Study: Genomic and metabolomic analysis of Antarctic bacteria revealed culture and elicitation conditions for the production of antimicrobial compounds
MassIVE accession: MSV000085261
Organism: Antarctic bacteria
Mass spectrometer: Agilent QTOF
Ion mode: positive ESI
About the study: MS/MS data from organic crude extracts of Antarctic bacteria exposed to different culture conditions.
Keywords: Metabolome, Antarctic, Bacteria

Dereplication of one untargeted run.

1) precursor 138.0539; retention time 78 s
- 53.0380; 9 (C4H5+ (C3H3NO2 lost))
- 55.0527; 5 (C4H7+ (C3HNO2 lost))
- 55.9340; 10
- 67.0561; 6
- 78.0347; 45 (C5H4N+ (C2H4O2 lost))
- 78.9550; 6
- 79.0533; 7 (C6H7+ (CHNO2 lost))
- 80.9930; 7
- 81.0552; 6
- 81.9393; 25
- 82.0638; 6 (C5H8N+ (C2O2 lost))
- 92.0495; 83 (C6H6N+ (CH2O2 lost))
- 94.0661; 34 (C6H8N+ (CO2 lost))
- 95.0690; 10
- 96.0775; 7
- 96.9265; 6
- 110.0742; 6
- 115.0526; 12
- 120.0432; 5 (C7H6NO+ (H2O lost))
- 124.0754; 6
- 136.0390; 9
- 138.0550; 100 (precursor)
Call: Composition C7H8NO2+; not identified further. Class: Pyridines and derivatives.

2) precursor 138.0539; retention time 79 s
- 51.0216; 35 (C4H3+ (C3H5NO2 lost))
- 52.0299; 30
- 53.0388; 70 (C4H5+ (C3H3NO2 lost))
- 55.9350; 55
- 58.9528; 18
- 60.9847; 8
- 65.0390; 80 (C5H5+ (C2H3NO2 lost))
- 65.0855; 12
- 66.0344; 13 (C4H4N+ (C3H4O2 lost))
- 67.0413; 21
- 67.0550; 45 (C5H7+ (C2HNO2 lost))
- 74.0122; 17
- 77.0374; 9 (C6H5+ (CH3NO2 lost))
- 78.0372; 48
- 79.0410; 100
- 80.0513; 8
- 82.0638; 9 (C5H8N+ (C2O2 lost))
- 91.0557; 10
- 92.0507; 31 (C6H6N+ (CH2O2 lost))
- 93.0558; 62
- 94.0658; 28 (C6H8N+ (CO2 lost))
- 99.0147; 15
Call: Composition C7H8NO2+; not identified further.

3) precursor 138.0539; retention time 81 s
- 52.9471; 7
- 52.9995; 8
- 53.0382; 6 (C4H5+ (C3H3NO2 lost))
- 55.9335; 14
- 57.0692; 4
- 65.0366; 7
- 67.0550; 8 (C5H7+ (C2HNO2 lost))
- 68.0457; 7
- 78.0333; 15 (C5H4N+ (C2H4O2 lost))
- 80.0475; 5
- 80.0647; 4
- 81.9375; 16
- 92.0486; 54 (C6H6N+ (CH2O2 lost))
- 93.0579; 9
- 94.0652; 27 (C6H8N+ (CO2 lost))
- 95.0671; 8
- 96.0793; 15
- 106.0339; 3
- 115.0571; 4
- 121.0784; 5
- 126.0588; 5
- 138.0549; 100 (precursor)
Call: Composition C7H8NO2+; not identified further.

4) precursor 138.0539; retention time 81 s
- 51.0217; 11 (C4H3+ (C3H5NO2 lost))
- 51.9395; 8
- 52.0303; 74
- 53.0394; 29 (C4H5+ (C3H3NO2 lost))
- 55.9334; 99
- 63.0208; 7
- 65.0388; 100 (C5H5+ (C2H3NO2 lost))
- 66.0480; 26
- 67.0406; 20
- 67.0555; 19 (C5H7+ (C2HNO2 lost))
- 78.0349; 90 (C5H4N+ (C2H4O2 lost))
- 79.0401; 24
- 80.0483; 5 (C5H6N+ (C2H2O2 lost))
- 81.9369; 37
- 88.0178; 7
- 88.0320; 10
- 92.0482; 93 (C6H6N+ (CH2O2 lost))
- 94.0668; 23
- 94.9851; 7
- 95.0640; 21
- 125.0505; 6
Call: Composition C7H8NO2+; not identified further. Class: Pyridines and derivatives.

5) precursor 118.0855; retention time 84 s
- 58.0650; 4 (C3H8N+ (C2H4O2 lost))
- 59.0724; 30
- 60.0778; 2
- 62.9276; 2
- 65.0374; 1
- 72.0803; 1
- 75.9844; 1
- 76.9337; 1
- 77.0407; 2
- 84.0960; 1
- 88.0383; 1 (C3H6NO2+ (C2H6 lost))
- 90.9012; 4
- 91.0533; 2
- 92.0480; 3
- 92.8999; 2
- 94.0392; 1
- 100.9338; 1
- 102.9525; 3
- 104.9687; 4
- 107.0475; 3
- 118.0860; 100 (precursor)
Call: Composition C5H12NO2+; not identified further.

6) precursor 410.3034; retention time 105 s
- 57.0668; 1
- 91.0551; 11 (C7H7+)
- 98.0958; 25 (C6H12N+)
- 99.0986; 6
- 109.1006; 13 (C8H13+)
- 114.0900; 10 (C6H12NO+)
- 150.1335; 3
- 219.1005; 3
- 231.1933; 1
- 239.0666; 3
- 394.3004; 3
- 395.2733; 6
- 396.2932; 5
- 407.7513; 1
- 408.3101; 1
- 410.3076; 100 (precursor)
Call: Composition C27H40NO2+; not identified further.

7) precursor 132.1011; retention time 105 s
- 55.0530; 4
- 58.0661; 75 (C3H8N+ (C3H6O2 lost))
- 58.9264; 2
- 59.0729; 98
- 60.0799; 61 (C3H10N+ (C3H4O2 lost))
- 62.9290; 2
- 70.9588; 3
- 73.0293; 45 (C3H5O2+ (C3H9N lost))
- 91.0519; 3
- 104.0499; 5
- 105.0671; 2
- 107.0484; 14
- 117.0748; 10
- 132.1018; 100 (precursor)
Call: Composition C6H14NO2+; not identified further.
Structure candidates for C6H13NO2 [M+H]+, most likely first: 0.44 Beta-alanine betaine, C[N+](C)(C)CCC(=O)[O-] | 0.56 something else

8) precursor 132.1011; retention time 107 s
- 50.9519; 2
- 58.0645; 98 (C3H8N+ (C3H6O2 lost))
- 59.0722; 38
- 60.0793; 52 (C3H10N+ (C3H4O2 lost))
- 62.9266; 5
- 73.0277; 27 (C3H5O2+ (C3H9N lost))
- 77.0382; 11
- 89.0204; 11
- 93.0667; 8
- 107.0470; 5
- 132.1008; 100 (precursor)
Call: Composition C6H14NO2+; not identified further.
Structure candidates for C6H13NO2 [M+H]+, most likely first: 0.44 Beta-alanine betaine, C[N+](C)(C)CCC(=O)[O-] | 0.56 something else

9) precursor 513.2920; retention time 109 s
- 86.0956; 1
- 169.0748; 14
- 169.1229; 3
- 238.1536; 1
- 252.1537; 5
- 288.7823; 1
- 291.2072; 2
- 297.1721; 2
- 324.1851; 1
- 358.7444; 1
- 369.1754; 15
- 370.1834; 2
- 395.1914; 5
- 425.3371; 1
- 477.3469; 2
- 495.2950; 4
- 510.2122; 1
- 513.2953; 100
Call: No annotation.

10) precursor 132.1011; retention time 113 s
- 55.0168; 7 (C3H3O+ (C3H11NO lost))
- 58.0647; 100 (C3H8N+ (C3H6O2 lost))
- 59.0714; 59
- 60.0793; 44 (C3H10N+ (C3H4O2 lost))
- 62.9255; 4
- 64.9261; 7
- 69.0691; 4
- 73.0282; 58 (C3H5O2+ (C3H9N lost))
- 74.0314; 5
- 77.0402; 3
- 78.0339; 2
- 91.0548; 8
- 102.9518; 3
- 105.0678; 4
- 105.9495; 3
- 107.0480; 4
- 114.9998; 4
- 115.0588; 3
- 132.1025; 91 (precursor)
Call: Composition C6H14NO2+; not identified further.
Structure candidates for C6H13NO2 [M+H]+, most likely first: 0.44 Beta-alanine betaine, C[N+](C)(C)CCC(=O)[O-] | 0.56 something else

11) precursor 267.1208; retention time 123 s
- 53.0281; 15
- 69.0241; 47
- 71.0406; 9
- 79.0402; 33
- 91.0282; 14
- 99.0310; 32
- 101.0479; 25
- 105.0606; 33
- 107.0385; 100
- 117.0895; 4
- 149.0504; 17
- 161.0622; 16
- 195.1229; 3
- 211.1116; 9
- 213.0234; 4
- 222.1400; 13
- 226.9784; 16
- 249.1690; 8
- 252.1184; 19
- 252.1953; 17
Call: Unknown.

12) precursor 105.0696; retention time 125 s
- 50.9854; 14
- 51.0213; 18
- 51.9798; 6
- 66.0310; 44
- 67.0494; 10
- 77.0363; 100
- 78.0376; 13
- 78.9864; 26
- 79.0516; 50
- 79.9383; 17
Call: Unassigned.

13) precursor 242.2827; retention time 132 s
- 55.0522; 11
- 57.0696; 100 (C4H9+)
- 58.0633; 10 (C3H8N+)
- 58.0728; 14
- 70.0640; 5
- 73.0250; 15
- 77.0373; 22
- 85.1013; 17 (C6H13+)
- 91.0535; 6
- 94.0663; 21
- 96.0417; 7
- 96.0879; 8
- 103.0392; 3
- 105.0678; 17
- 107.0848; 7
- 132.0441; 8
- 132.0786; 4
- 141.0655; 6
- 145.0608; 3
- 162.0140; 3
- 200.1218; 14
- 213.1273; 4
Call: Composition C16H36N+; not identified further.

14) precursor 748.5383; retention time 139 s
- 71.0451; 5
- 72.0939; 4
- 73.0624; 10
- 85.0989; 12
- 87.0418; 7
- 89.0594; 49 (C4H9O2+)
- 117.0885; 17
- 133.0845; 63 (C6H13O3+)
- 134.0839; 8
- 135.0994; 7
- 177.1153; 17
- 178.1147; 5
- 221.1323; 8 (C17H17+)
- 223.1410; 5
- 229.2144; 15 (C14H29O2+)
- 265.1615; 11 (C12H25O6+)
- 273.2507; 7
- 309.1845; 9 (C21H25O2+)
- 731.5112; 16 (C36H75O14+ (NH3 lost))
- 732.5155; 19 (C35H74NO14+ (CH4 lost))
- 733.5289; 5
- 748.5405; 100 (precursor)
Call: Composition C36H78NO14+; not identified further.

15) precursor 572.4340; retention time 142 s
- 57.0692; 35 (C4H9+)
- 71.0865; 51 (C5H11+)
- 73.0629; 9 (C4H9O+)
- 89.0609; 88 (C4H9O2+)
- 99.1135; 12
- 117.0891; 15 (C6H13O2+)
- 131.0737; 20
- 133.0849; 100 (C6H13O3+)
- 136.0617; 13
- 141.1641; 23 (C10H21+)
- 177.1144; 9
- 219.1263; 22
- 221.1297; 11 (C17H17+)
- 222.1362; 12
- 263.1252; 9 (C15H19O4+)
- 265.1771; 18 (C16H25O3+)
- 284.1725; 9
- 384.2379; 23
- 385.2131; 9
- 415.2454; 19
- 555.4103; 18 (C28H59O10+ (NH3 lost))
- 556.4047; 29 (C27H58NO10+ (CH4 lost))
Call: Composition C28H62NO10+; not identified further.

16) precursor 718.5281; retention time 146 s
- 57.0700; 23 (C4H9+)
- 69.0696; 4
- 71.0856; 30 (C5H11+)
- 73.0661; 5 (C4H9O+)
- 74.0661; 4
- 83.0852; 5 (C6H11+)
- 85.1000; 11 (C6H13+)
- 86.1033; 5
- 86.1137; 4
- 87.0446; 9 (C4H7O2+)
- 89.0591; 100 (C4H9O2+)
- 90.0664; 3
- 97.1003; 7 (C7H13+)
- 109.1005; 8 (C8H13+)
- 117.0887; 5
- 133.0862; 44 (C6H13O3+)
- 134.0877; 6
- 177.1156; 4
- 178.1166; 4
- 221.1375; 4
- 294.1730; 3
- 695.6993; 3
Call: Ion C35H76NO13+, likely [M+NH4]+ of C35H72O13; structure open.
Structure candidates for C35H72O13 [M+NH4]+, most likely first: 0.48 CCCCCCCCCCCOCCOCCOCCOCCOCCOCCOCCOCCOCCOCCOCCOCCO | 0.52 something else

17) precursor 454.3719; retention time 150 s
- 57.0710; 3
- 71.0832; 7
- 73.0626; 2
- 89.0598; 16 (C4H9O2+)
- 90.0615; 3
- 133.0884; 7
- 177.1187; 6
- 200.2053; 3
- 243.2293; 4 (C15H31O2+)
- 265.1577; 2
- 266.1665; 4
- 283.1714; 16 (C12H27O7+)
- 298.2321; 3
- 349.2961; 3
- 437.3453; 100 (C23H49O7+ (NH3 lost))
- 438.3527; 30
- 439.3490; 9
- 440.3500; 4
- 454.3726; 56 (precursor)
Call: Ion C23H52NO7+, likely [M+NH4]+ of C23H48O7; structure open.
Structure candidates for C23H48O7 [M+NH4]+, most likely first: 0.50 CCCCCCCCCCCOCCOCCOCCOCCOCCOCCO | 0.50 something else

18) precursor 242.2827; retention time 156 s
- 57.0700; 23 (C4H9+)
- 71.0848; 8 (C5H11+)
- 85.0991; 4
- 242.2842; 100 (precursor)
Call: Composition C16H36N+; not identified further.

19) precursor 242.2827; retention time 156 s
- 57.0701; 100 (C4H9+)
- 71.0849; 67 (C5H11+)
- 72.0809; 4
- 85.0999; 19 (C6H13+)
- 86.1027; 5
- 123.1188; 6
- 242.2844; 7 (precursor)
Call: Composition C16H36N+; not identified further.

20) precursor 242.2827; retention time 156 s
- 57.0700; 100 (C4H9+)
- 58.0746; 9
- 77.0367; 13
- 98.0942; 5
- 105.0570; 4
- 131.0811; 4
- 165.0674; 19
- 167.0741; 23
Call: Composition C16H36N+; not identified further. Class: Organonitrogen compounds.

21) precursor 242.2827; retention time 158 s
- 57.0699; 6 (C4H9+)
- 58.0774; 2
- 71.0858; 17 (C5H11+)
- 83.0828; 4
- 85.0990; 16
- 107.0884; 1
- 242.2848; 100 (precursor)
Call: Composition C16H36N+; not identified further.

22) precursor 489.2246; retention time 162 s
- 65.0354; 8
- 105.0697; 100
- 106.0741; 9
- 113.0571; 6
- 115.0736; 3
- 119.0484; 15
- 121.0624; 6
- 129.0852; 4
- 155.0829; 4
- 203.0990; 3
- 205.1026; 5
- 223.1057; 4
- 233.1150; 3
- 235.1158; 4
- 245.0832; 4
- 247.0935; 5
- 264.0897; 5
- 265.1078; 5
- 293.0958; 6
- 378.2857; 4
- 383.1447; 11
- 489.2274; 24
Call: No confident match or formula.

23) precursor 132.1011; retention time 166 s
- 58.0648; 85 (C3H8N+ (C3H6O2 lost))
- 59.0734; 46
- 60.0805; 13 (C3H10N+ (C3H4O2 lost))
- 72.0827; 6
- 73.0294; 19 (C3H5O2+ (C3H9N lost))
- 74.0632; 3
- 77.0388; 8
- 79.0537; 6 (C6H7+ (2 H2O + NH3 lost))
- 91.0529; 10
- 93.0725; 5
- 105.0694; 8
- 115.0034; 4
- 117.0022; 4
- 117.0564; 6
- 132.1018; 100 (precursor)
Call: Composition C6H14NO2+; not identified further. Class: Organonitrogen compounds.
Structure candidates for C6H13NO2 [M+H]+, most likely first: 0.43 Beta-alanine betaine, C[N+](C)(C)CCC(=O)[O-] | 0.57 something else

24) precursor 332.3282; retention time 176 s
- 57.0692; 7 (C4H9+)
- 58.0644; 48 (C3H8N+)
- 59.0664; 2
- 71.0832; 8
- 81.0685; 5 (C6H9+)
- 83.0470; 4
- 91.0541; 100 (C7H7+)
- 92.0558; 14
- 95.0858; 4
- 109.0965; 3
- 162.0519; 2
- 240.2711; 5
Call: Benzyl-dimethyl-tetradecylammonium, CCCCCCCCCCCCCC[N+](C)(C)Cc1ccccc1 or a close isomer (C23H42N, [M]+).
Structure candidates for C23H42N [M]+, most likely first: 0.93 Benzyl-dimethyl-tetradecylammonium, CCCCCCCCCCCCCC[N+](C)(C)Cc1ccccc1 | 0.07 something else

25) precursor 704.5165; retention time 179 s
- 57.0710; 31 (C4H9+)
- 69.0698; 56 (C5H9+)
- 71.0499; 13 (C4H7O+)
- 71.0853; 59 (C5H11+)
- 72.0885; 15
- 81.0701; 55 (C6H9+)
- 83.0853; 38 (C6H11+)
- 85.1002; 57 (C6H13+)
- 93.0695; 19 (C7H9+)
- 95.0854; 100 (C7H11+)
- 97.1008; 30 (C7H13+)
- 109.0997; 52 (C8H13+)
- 117.0714; 12
- 121.0993; 13 (C9H13+)
- 123.1144; 14
- 149.1321; 13 (C11H17+)
- 240.2392; 14
- 294.2832; 13
- 295.2835; 13
- 419.4930; 11
- 563.5057; 61 (C36H67O4+)
- 564.5021; 55
Call: Level 3: PE 33:1 | C38H74NO8P | [M+H]+. Sum composition; the individual chains are not resolved.
